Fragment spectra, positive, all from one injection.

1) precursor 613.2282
- Large (above 15% of base peak): 167.0704 [C9H11O3+], 181.0496 [C9H9O4+], 613.2296 [C32H37O12+ (precursor)], 191.0701 [C11H11O3+], 137.0598 [C8H9O2+], 151.0390 [C8H7O3+], 173.0598 [C11H9O2+], 385.1283 [C21H21O7+], 387.1435
- Small (below 15%): 145.0649 [C10H9O+], 481.1137 [C25H21O10+ loss of C7H16O2], 131.0493 [C9H7O+], 117.0701 [C9H9+], 103.0548 [C8H7+]
Call: Best ion formula, uncertain: C32H37O12+. Likely class: Furanoid lignans. CE 27.5.

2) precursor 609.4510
- Large (above 15% of base peak): 609.4513 [C39H61O5+ (precursor)], 67.0550 [C5H7+], 81.0705 [C6H9+], 95.0860 [C7H11+], 93.0704 [C7H9+], 79.0549 [C6H7+], 145.1013 [C11H13+], 91.0548 [C7H7+], 119.0858 [C9H11+], 107.0860 [C8H11+], 55.0551 [C4H7+], 143.0855 [C11H11+], 105.0702 [C8H9+], 131.0858 [C10H11+]
Call: Composition C39H61O5+; not identified further. CE 27.5.

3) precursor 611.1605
- Large (above 15% of base peak): 317.0656 [C16H13O7+]
- Small (below 15%): 302.0420 [C15H10O7+•], 85.0291 [C4H5O2+], 287.0552 [C15H11O6+], 153.0181 [C7H5O4+], 97.0290 [C5H5O2+], 303.0498 [C15H11O7+], 73.0292 [C3H5O2+]
Call: Composition C27H31O16+; not identified further. Likely class: Flavonoids. CE 27.5.

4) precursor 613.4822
- Large (above 15% of base peak): 613.4821 [C39H65O5+ (precursor)], 67.0550 [C5H7+], 81.0705 [C6H9+], 95.0860 [C7H11+], 93.0704 [C7H9+], 79.0549 [C6H7+], 105.0702 [C8H9+], 119.0858 [C9H11+], 109.1016 [C8H13+], 107.0860 [C8H11+], 91.0548 [C7H7+], 335.2579 [C21H35O3+], 121.1014 [C9H13+], 145.1012 [C11H13+]
Call: C39H65O5+; most likely C39H64O5 as [M+H]+. No structure assigned. Likely class: Glycerolipids. CE 27.5.

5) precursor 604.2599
- Large (above 15% of base peak): 171.1168 [C13H15+], 217.1223 [C14H17O2+], 199.1117 [C14H15O+], 143.0855 [C11H11+], 245.1172 [C15H17O3+], 145.1012 [C11H13+], 129.0700 [C10H9+]
- Small (below 15%): 131.0857 [C10H11+], 105.0703 [C8H9+], 181.1013 [C14H13+], 85.0292 [C4H5O2+], 156.0935 [C12H12+•], 263.1280 [C15H19O4+], 227.1065 [C15H15O2+]
Call: C27H42NO14+; most likely C27H38O14 as [M+NH4]+. No structure assigned. CE 27.5.
Candidates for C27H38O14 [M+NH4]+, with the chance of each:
C=C1C(=O)OC2C=C(C)CCC=C(C(=O)OC3OC(CO)C(OC4OC(CO)C(O)C(O)C4O)C(O)C3O)CCC12 (in silico), p=6%
C=C1C(=O)OC2C=C(C)CCC=C(C(=O)OC3OC(CO)C(O)C(OC4OC(CO)C(O)C(O)C4O)C3O)CCC12 (in silico), p=5%
C=C1C(=O)OC2C=C(C)CCC=C(C(=O)OC3OC(COC4OC(CO)C(O)C(O)C4O)C(O)C(O)C3O)CCC12 (in silico), p=4%
other, p=85%

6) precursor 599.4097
- Large (above 15% of base peak): 599.4109 [C40H55O4+ (precursor)], 167.1067 [C10H15O2+], 93.0704 [C7H9+], 121.1014 [C9H13+], 95.0859 [C7H11+], 119.0859 [C9H11+], 105.0701 [C8H9+], 221.1540 [C14H21O2+], 91.0547 [C7H7+], 233.1537 [C15H21O2+], 107.0857 [C8H11+], 83.0497 [C5H7O+], 147.0802 [C10H11O+], 133.1010 [C10H13+]
Call: Composition C40H55O4+; not identified further. Likely class: Prenol lipids. CE 27.5.

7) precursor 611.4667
- Large (above 15% of base peak): 611.4666 [C39H63O5+ (precursor)], 67.0550 [C5H7+], 81.0705 [C6H9+], 93.0704 [C7H9+], 95.0860 [C7H11+], 105.0702 [C8H9+], 79.0549 [C6H7+], 119.0858 [C9H11+], 91.0547 [C7H7+], 131.0856 [C10H11+], 133.1011 [C10H13+], 145.1011 [C11H13+], 107.0859 [C8H11+], 335.2577
Call: Composition C39H63O5+; not identified further. CE 27.5.

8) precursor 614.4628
- Large (above 15% of base peak): 81.0343 [C5H5O+], 337.2739 [C21H37O3+], 81.0706 [C6H9+], 267.1596 [C15H23O4+], 67.0552 [C5H7+], 95.0860 [C7H11+], 529.3918, 69.0707 [C5H9+], 89.0603, 79.0551 [C6H7+], 55.0552 [C4H7+], 93.0706 [C7H9+], 109.1017 [C8H13+], 105.0704 [C8H9+]
Call: C34H64NO8+; most likely C34H60O8 as [M+NH4]+. No structure assigned. CE 27.5.

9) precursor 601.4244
- Large (above 15% of base peak): 105.0702 [C8H9+], 119.0857 [C9H11+], 121.1014 [C9H13+], 93.0704 [C7H9+], 107.0859 [C8H11+], 145.1012 [C11H13+], 167.1066 [C10H15O2+], 133.1013 [C10H13+], 91.0547 [C7H7+], 157.1013 [C12H13+], 143.0855 [C11H11+], 81.0705 [C6H9+], 131.0856 [C10H11+], 95.0860 [C7H11+]
Call: Composition C40H57O4+; not identified further. Likely class: Prenol lipids. CE 27.5.

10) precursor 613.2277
- Large (above 15% of base peak): 191.0703 [C11H11O3+], 151.0391 [C8H7O3+], 137.0598 [C8H9O2+], 181.0496 [C9H9O4+], 131.0493 [C9H7O+], 163.0754 [C10H11O2+], 103.0547 [C8H7+], 387.1439 [C21H23O7+]
- Small (below 15%): 225.0754 [C11H13O5+], 167.0705 [C9H11O3+], 263.0918 [C14H15O5+], 148.0518 [C9H8O2+•], 165.0549 [C9H9O3+], 355.1172
Call: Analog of HDPP-syringaresinol (COc1cc(C(=O)C(CO)Oc2c(OC)cc(C3OCC4C(c5cc(OC)c(O)c(OC)c5)OCC34)cc2OC)cc(OC)c1O); mass difference -30.0106, -CH2O. So [M+H]+ of C32H36O12. The link is tentative. CE 27.5.

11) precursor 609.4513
- Large (above 15% of base peak): 609.4509 [C39H61O5+ (precursor)], 81.0706 [C6H9+], 67.0551 [C5H7+], 95.0861 [C7H11+], 119.0858 [C9H11+], 105.0703 [C8H9+], 79.0550 [C6H7+], 93.0704 [C7H9+], 591.4410 [C39H59O4+ loss of H2O], 145.1013 [C11H13+], 91.0548 [C7H7+], 131.0856 [C10H11+], 517.4049 [C36H53O2+ loss of C3H8O3]
- Small (below 15%): 55.0551 [C4H7+]
Call: Composition C39H61O5+; not identified further. CE 27.5.

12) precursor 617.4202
- Large (above 15% of base peak): 221.1536 [C14H21O2+], 617.4203 [C40H57O5+ (precursor)], 105.0703 [C8H9+], 165.0912 [C10H13O2+], 359.6736, 119.0857 [C9H11+], 93.0704 [C7H9+], 145.1012 [C11H13+], 81.0706 [C6H9+], 107.0859 [C8H11+], 95.0861 [C7H11+], 151.0755 [C9H11O2+], 157.1014 [C12H13+], 133.1012 [C10H13+]
Call: C40H57O5+; most likely C40H56O5 as [M+H]+. No structure assigned. Likely class: Prenol lipids. CE 27.5.

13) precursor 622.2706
- Large (above 15% of base peak): 120.0810, 166.0864 [C9H12NO2+]
- Small (below 15%): 149.0810 [C6H13O4+], 113.0601 [C6H9O2+], 131.0704 [C6H11O3+], 103.0547 [C8H7+], 71.0500 [C4H7O+]
Call: The ion is best explained as C27H44NO15+. CE 27.5.

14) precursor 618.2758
- Large (above 15% of base peak): 211.0965 [C11H15O4+], 193.0861 [C11H13O3+], 209.0809 [C11H13O4+], 70.0659, 133.0650 [C9H9O+], 105.0703 [C8H9+], 149.0599 [C9H9O2+]
- Small (below 15%): 167.0704 [C9H11O3+], 165.0911 [C10H13O2+], 86.0607, 150.0676, 121.0652 [C8H9O+], 181.0860 [C10H13O3+], 91.0549 [C7H7+]
Call: Composition C28H44NO14+; not identified further. CE 27.5.

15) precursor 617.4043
- Large (above 15% of base peak): 95.0860 [C7H11+], 109.1015 [C8H13+], 107.0859 [C8H11+], 119.0857 [C9H11+], 133.1013 [C10H13+], 81.0705 [C6H9+], 121.1014 [C9H13+], 423.3620 [C30H47O+ loss of C6H10O7], 203.1795 [C15H23+], 105.0702 [C8H9+], 93.0704 [C7H9+], 135.1168 [C10H15+], 161.1325 [C12H17+], 147.1168 [C11H15+]
Call: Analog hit: a known compound | CC(=O)OCC1(C)C(OC(C)=O)CCC2(C)CC3CCC4C(=CC(=O)C5C(C)(C)C(OC(C)=O)CCC45C)CC3(C)CC21 | [M+H]+ | delta +18.0106 | +H2O. Ion formula C36H57O8+. Most simply water added: a hydrated form, or a less dehydrated ion of the same compound, position undetermined. CE 27.5.

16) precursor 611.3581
- Large (above 15% of base peak): 435.3260 [C30H43O2+ loss of C6H8O6], 95.0861 [C7H11+], 107.0859 [C8H11+], 119.0857 [C9H11+], 259.1696 [C17H23O2+], 133.1013 [C10H13+], 145.1012 [C11H13+], 93.0704 [C7H9+], 105.0703 [C8H9+], 159.1169 [C12H15+], 189.1638 [C14H21+], 135.1169 [C10H15+], 81.0705 [C6H9+], 121.1014 [C9H13+]
Call: Composition C36H51O8+; not identified further. CE 27.5.

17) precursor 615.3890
- Large (above 15% of base peak): 421.3463 [C30H45O+ loss of C6H10O7], 95.0860 [C7H11+], 109.1014 [C8H13+], 107.0859 [C8H11+], 141.0185 [C6H5O4+], 119.0858 [C9H11+], 105.0703 [C8H9+], 81.0705 [C6H9+], 159.1168 [C12H15+], 121.1011 [C9H13+], 93.0704 [C7H9+], 145.1013 [C11H13+], 615.3907 [C36H55O8+ (precursor)], 187.1477 [C14H19+]
Call: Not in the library, but it fragments like a known compound (CC(=O)OCC1(C)C(OC(C)=O)CCC2(C)CC3CCC4=C(CC(=O)C5C4(C)CCC(OC(C)=O)C5(C)C)CC3(C)CC21) offset by +15.9949 = +O. So [M+H]+ of C36H54O8. Likely change: an extra oxygen (hydroxylated or oxidized form). The scaffold is a hypothesis. CE 27.5.

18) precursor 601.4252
- Large (above 15% of base peak): 105.0703 [C8H9+], 119.0858 [C9H11+], 93.0704 [C7H9+], 121.1014 [C9H13+], 107.0860 [C8H11+], 145.1013 [C11H13+], 91.0548 [C7H7+], 133.1013 [C10H13+], 157.1013 [C12H13+], 81.0705 [C6H9+], 131.0857 [C10H11+], 167.1068 [C10H15O2+], 143.0857 [C11H11+], 95.0861 [C7H11+]
Call: Composition C40H57O4+; not identified further. Likely class: Prenol lipids. CE 27.5.

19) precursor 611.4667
- Large (above 15% of base peak): 611.4669 [C39H63O5+ (precursor)], 67.0550 [C5H7+], 95.0860 [C7H11+], 81.0705 [C6H9+], 93.0704 [C7H9+], 131.0856 [C10H11+], 105.0702 [C8H9+], 91.0547 [C7H7+], 79.0549 [C6H7+], 145.1010 [C11H13+], 55.0551 [C4H7+]
- Small (below 15%): 119.0856 [C9H11+], 157.1014 [C12H13+], 69.0707 [C5H9+]
Call: Composition C39H63O5+; not identified further. CE 27.5.

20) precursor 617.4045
- Large (above 15% of base peak): 95.0861 [C7H11+], 107.0860 [C8H11+], 109.1016 [C8H13+], 119.0858 [C9H11+], 121.1014 [C9H13+], 423.3620 [C30H47O+ loss of C6H10O7], 81.0706 [C6H9+], 133.1013 [C10H13+], 203.1797 [C15H23+], 105.0703 [C8H9+], 93.0704 [C7H9+], 135.1169 [C10H15+], 147.1170 [C11H15+], 161.1328 [C12H17+]
Call: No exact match. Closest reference: a known compound, CC(=O)OCC1(C)C(OC(C)=O)CCC2(C)CC3CCC4C(=CC(=O)C5C(C)(C)C(OC(C)=O)CCC45C)CC3(C)CC21 ([M+H]+ 599.3942), shifted by +18.0106 (+H2O). Ion formula C36H57O8+. Reads as water added: a hydrated form, or a less dehydrated ion of the same compound. CE 27.5.

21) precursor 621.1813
- Large (above 15% of base peak): 287.0549 [C15H11O6+], 69.0343 [C4H5O+], 129.0548 [C6H9O3+]
- Small (below 15%): 83.0498 [C5H7O+], 111.0444 [C6H7O2+], 433.1130 [C21H21O10+ loss of C8H12O5], 189.0758 [C8H13O5+], 85.0291 [C4H5O2+]
Call: C29H33O15+; most likely C29H32O15 as [M+H]+. No structure assigned. Likely class: Flavonoids. CE 27.5.

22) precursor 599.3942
- Large (above 15% of base peak): 95.0860 [C7H11+], 107.0859 [C8H11+], 109.1015 [C8H13+], 119.0858 [C9H11+], 121.1014 [C9H13+], 133.1013 [C10H13+], 81.0706 [C6H9+], 105.0703 [C8H9+], 135.1169 [C10H15+], 93.0704 [C7H9+], 147.1169 [C11H15+], 203.1795 [C15H23+], 229.1950 [C17H25+], 175.1482 [C13H19+]
Call: Composition C36H55O7+; not identified further. CE 27.5.

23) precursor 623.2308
- Large (above 15% of base peak): 623.2310 [C28H40NaO14+ (precursor)], 234.0863 [C11H15NaO4+•]
- Small (below 15%): 395.1313 [C17H24NaO9+], 205.0473 [C9H10NaO4+], 461.1781 [C22H30NaO9+ loss of C6H10O5], 381.1156 [C16H22NaO9+], 219.0627 [C10H12NaO4+], 249.0738 [C11H14NaO5+], 218.0555 [C10H11NaO4+•], 233.0789 [C11H14NaO4+], 189.0529 [C9H10NaO3+], 247.0942 [C12H16NaO4+], 185.0425 [C6H10NaO5+], 593.2249
Call: C28H40NaO14+; most likely C28H40O14 as [M+Na]+. No structure assigned. Likely class: Lignan glycosides. CE 27.5.
Candidates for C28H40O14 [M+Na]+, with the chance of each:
COc1cc(CCCO)cc(OC)c1OC(CO)C(O)c1cc(OC)c(OC2OC(CO)C(O)C(O)C2O)c(OC)c1 (in silico), p=16%
other, p=84%

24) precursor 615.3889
- Large (above 15% of base peak): 615.3914 [C36H55O8+ (precursor)], 201.1638 [C15H21+], 119.0857 [C9H11+], 95.0860 [C7H11+], 421.3461, 133.1012 [C10H13+], 145.1013 [C11H13+], 159.1169 [C12H15+], 215.1795 [C16H23+], 107.0859 [C8H11+], 81.0706 [C6H9+], 109.1015 [C8H13+], 203.1794 [C15H23+], 121.1014 [C9H13+]
Call: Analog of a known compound (CC(=O)OCC1(C)C(OC(C)=O)CCC2(C)CC3CCC4C(=CC(=O)C5C(C)(C)C(OC(C)=O)CCC45C)CC3(C)CC21); mass difference +15.9949, +O. That gives C36H54O8 ([M+H]+). Most simply an extra oxygen (hydroxylated or oxidized form), position undetermined. The scaffold is a hypothesis. CE 27.5.

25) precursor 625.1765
- Large (above 15% of base peak): 301.0706 [C16H13O6+], 286.0472 [C15H10O6+•]
- Small (below 15%): 463.1234 [C22H23O11+ loss of C6H10O5], 258.0524
Call: Composition C28H33O16+; not identified further. CE 27.5.

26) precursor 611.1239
- Large (above 15% of base peak): 303.0497 [C15H11O7+]
- Small (below 15%): 133.1013 [C10H13+]
Call: C26H27O17+; most likely C26H26O17 as [M+H]+. No structure assigned. Likely class: Flavonoids. CE 27.5.
Candidates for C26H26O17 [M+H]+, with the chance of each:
O=C(O)C1OC(Oc2cc(O)c3c(=O)c(OC4OCC(O)C(O)C4O)c(-c4ccc(O)c(O)c4)oc3c2)C(O)C(O)C1O (in silico), p=11%
other, p=89%

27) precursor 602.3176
- Large (above 15% of base peak): 85.0290 [C4H5O2+], 127.0391 [C6H7O3+], 105.0187 [C3H5O4+], 87.0083 [C3H3O3+], 273.2212 [C19H29O+], 109.0286 [C6H5O2+], 145.0494 [C6H9O4+], 97.0288 [C5H5O2+], 255.2106 [C19H27+], 81.0341 [C5H5O+], 69.0342 [C4H5O+], 301.2168 [C20H29O2+], 231.0498 [C9H11O7+], 159.0290 [C6H7O5+]
Call: C29H48NO12+; most likely C29H44O12 as [M+NH4]+. No structure assigned. CE 27.5.

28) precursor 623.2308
- Large (above 15% of base peak): 623.2310 [C28H40NaO14+ (precursor)], 234.0863 [C11H15NaO4+•]
- Small (below 15%): 395.1313 [C17H24NaO9+], 205.0473 [C9H10NaO4+], 461.1781 [C22H30NaO9+ loss of C6H10O5], 381.1156 [C16H22NaO9+], 219.0627 [C10H12NaO4+], 249.0738 [C11H14NaO5+], 218.0555 [C10H11NaO4+•], 233.0789 [C11H14NaO4+], 189.0529 [C9H10NaO3+], 247.0942 [C12H16NaO4+], 185.0425 [C6H10NaO5+], 593.2249
Call: C28H40NaO14+; most likely C28H40O14 as [M+Na]+. No structure assigned. CE 27.5.
Candidates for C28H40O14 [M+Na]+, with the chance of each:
COc1cc(CCCO)cc(OC)c1OC(CO)C(O)c1cc(OC)c(OC2OC(CO)C(O)C(O)C2O)c(OC)c1 (in silico), p=16%
other, p=84%

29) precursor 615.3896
- Large (above 15% of base peak): 95.0861 [C7H11+], 119.0858 [C9H11+], 107.0859 [C8H11+], 105.0703 [C8H9+], 109.1016 [C8H13+], 81.0706 [C6H9+], 159.1169 [C12H15+], 93.0704 [C7H9+], 133.1014 [C10H13+], 145.1012 [C11H13+], 421.3461, 121.1015 [C9H13+], 189.1640 [C14H21+], 147.1169 [C11H15+]
Call: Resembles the [M+H]+ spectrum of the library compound (CC(=O)OCC1(C)C(OC(C)=O)CCC2(C)CC3CCC4=C(CC(=O)C5C4(C)CCC(OC(C)=O)C5(C)C)CC3(C)CC21, m/z 599.3942); the precursor differs by +O. Ion C36H55O8+, neutral C36H54O8. Likely change: an extra oxygen (hydroxylated or oxidized form). The scaffold is a hypothesis. CE 27.5.

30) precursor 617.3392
- Large (above 15% of base peak): 70.0659 [C4H8N+], 245.1495 [C11H21N2O4+], 86.0606 [C4H8NO+], 211.1440 [C11H19N2O2+], 407.2025 [C17H31N2O9+], 86.0970 [C5H12N+], 455.2860 [C21H43O10+ loss of C7H6N4O], 183.1492 [C10H19N2O+], 504.2546
- Small (below 15%): 342.2020, 68.0503 [C4H6N+], 98.0605 [C5H8NO+], 617.3402 [C28H49N4O11+ (precursor)]
Call: C28H49N4O11+; most likely C28H48N4O11 as [M+H]+. No structure assigned. CE 27.5.

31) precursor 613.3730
- Large (above 15% of base peak): 95.0861 [C7H11+], 119.0858 [C9H11+], 107.0859 [C8H11+], 137.0597, 105.0703 [C8H9+], 93.0705 [C7H9+], 135.1168 [C10H15+], 133.1012 [C10H13+], 81.0705 [C6H9+], 109.1015 [C8H13+], 121.1014 [C9H13+], 419.3311 [C30H43O+ loss of C6H10O7], 147.1170 [C11H15+], 145.1013 [C11H13+]
Call: Level 3: related to the [M+H]+ ion of a known compound, CC(=O)OCC1(C)C(OC(C)=O)CCC2(C)CC3CCC4C(=CC(=O)C5C(C)(C)C(OC(C)=O)CCC45C)CC3(C)CC21, with +O -H2 (+13.9793 Da). Ion C36H53O8+, neutral C36H52O8. Reads as CH2 oxidized to a carbonyl. The scaffold is a hypothesis. CE 27.5.

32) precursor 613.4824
- Large (above 15% of base peak): 613.4823 [C39H65O5+ (precursor)], 81.0706 [C6H9+], 67.0550 [C5H7+], 95.0860 [C7H11+], 93.0704 [C7H9+], 79.0549 [C6H7+], 109.1015 [C8H13+], 105.0703 [C8H9+], 107.0860 [C8H11+], 119.0858 [C9H11+], 121.1014 [C9H13+], 91.0548 [C7H7+], 131.0857 [C10H11+], 133.1013 [C10H13+]
Call: C39H65O5+; most likely C39H64O5 as [M+H]+. No structure assigned. Likely class: Glycerolipids. CE 27.5.

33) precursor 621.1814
- Large (above 15% of base peak): 287.0551 [C15H11O6+], 129.0549 [C6H9O3+], 111.0445 [C6H7O2+], 71.0500 [C4H7O+], 189.0758 [C8H13O5+], 83.0499 [C5H7O+], 171.0653 [C8H11O4+], 113.0601 [C6H9O2+]
- Small (below 15%): 117.0551 [C5H9O3+], 85.0290 [C4H5O2+], 433.1127 [C21H21O10+ loss of C8H12O5], 55.0552 [C4H7+], 87.0446 [C4H7O2+], 75.0447 [C3H7O2+]
Call: C29H33O15+; most likely C29H32O15 as [M+H]+. No structure assigned. Likely class: Flavonoids. CE 27.5.

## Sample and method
Organism listed for the study: Taraxacum mongolicum
Acquired on: Q Exactive
Study: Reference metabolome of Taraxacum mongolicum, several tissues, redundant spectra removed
